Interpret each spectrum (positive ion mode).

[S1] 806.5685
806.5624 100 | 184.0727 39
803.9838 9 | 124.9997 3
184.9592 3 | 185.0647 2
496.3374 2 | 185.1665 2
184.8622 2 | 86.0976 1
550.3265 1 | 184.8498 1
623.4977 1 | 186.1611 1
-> Lipid: PC 38:6 (C46H80NO8P, [M+H]+). Retention time: 375 s.
Annotated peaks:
- 124.9997 C2H6O4P+
- 184.0727 C5H15NO4P+
- 806.5624 C46H81NO8P+ precursor

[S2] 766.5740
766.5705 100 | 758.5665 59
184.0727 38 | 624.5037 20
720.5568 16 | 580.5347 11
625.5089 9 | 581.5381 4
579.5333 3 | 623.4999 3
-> Level 3: PC O-36:5 | C44H80NO7P | [M+H]+. Retention time: 382 s.
Annotated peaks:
- 184.0727 C5H15NO4P+
- 579.5333 C37H71O4+ loss of C7H10NO3P
- 766.5705 C44H81NO7P+ precursor

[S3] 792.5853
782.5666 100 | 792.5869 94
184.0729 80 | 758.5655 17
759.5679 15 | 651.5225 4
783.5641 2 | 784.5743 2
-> Level 3: PC O-38:6 | C46H82NO7P | [M+H]+. Retention time: 385 s.
Annotated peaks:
- 184.0729 C5H15NO4P+
- 792.5869 C46H83NO7P+ precursor

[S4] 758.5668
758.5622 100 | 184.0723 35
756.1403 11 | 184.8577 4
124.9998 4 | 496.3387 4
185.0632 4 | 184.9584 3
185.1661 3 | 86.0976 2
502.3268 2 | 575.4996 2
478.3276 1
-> Lipid: PC 34:2 (C42H80NO8P, [M+H]+). Retention time: 386 s.
Annotated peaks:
- 86.0976 C5H12N+
- 124.9998 C2H6O4P+
- 184.0723 C5H15NO4P+
- 496.3387 C24H51NO7P+
- 502.3268 C26H49NO6P+
- 758.5622 C42H81NO8P+ precursor

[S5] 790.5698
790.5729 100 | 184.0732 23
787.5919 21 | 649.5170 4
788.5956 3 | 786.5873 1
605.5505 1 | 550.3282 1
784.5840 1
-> ether phosphatidylcholine; PC O-38:7; C46H80NO7P; [M+H]+. Retention time: 397 s.
Annotated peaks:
- 184.0732 C5H15NO4P+
- 605.5505 C39H73O4+ loss of C7H8NO3P
- 790.5729 C46H81NO7P+ precursor

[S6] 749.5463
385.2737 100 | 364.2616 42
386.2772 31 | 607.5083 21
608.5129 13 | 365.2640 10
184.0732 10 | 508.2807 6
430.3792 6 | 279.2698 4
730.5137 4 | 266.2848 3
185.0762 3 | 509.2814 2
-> The ion is C44H78O7P+. Another ion of the same compound would help confirm this. (p = 0.94). Retention time: 401 s.

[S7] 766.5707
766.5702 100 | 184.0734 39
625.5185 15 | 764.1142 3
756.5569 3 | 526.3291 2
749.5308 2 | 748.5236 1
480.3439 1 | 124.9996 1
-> Level 3: PC O-36:5 | C44H80NO7P | [M+H]+. Retention time: 402 s.
Annotated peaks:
- 184.0734 C5H15NO4P+
- 526.3291 C28H49NO6P+
- 766.5702 C44H81NO7P+ precursor

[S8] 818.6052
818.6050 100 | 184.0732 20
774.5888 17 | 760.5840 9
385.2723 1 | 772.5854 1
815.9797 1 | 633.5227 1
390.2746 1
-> Lipid: PC O-40:7 (C48H84NO7P, [M+H]+). Retention time: 408 s.
Annotated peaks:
- 184.0732 C5H15NO4P+
- 818.6050 C48H85NO7P+ precursor

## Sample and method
Run type: pooled QC
Study: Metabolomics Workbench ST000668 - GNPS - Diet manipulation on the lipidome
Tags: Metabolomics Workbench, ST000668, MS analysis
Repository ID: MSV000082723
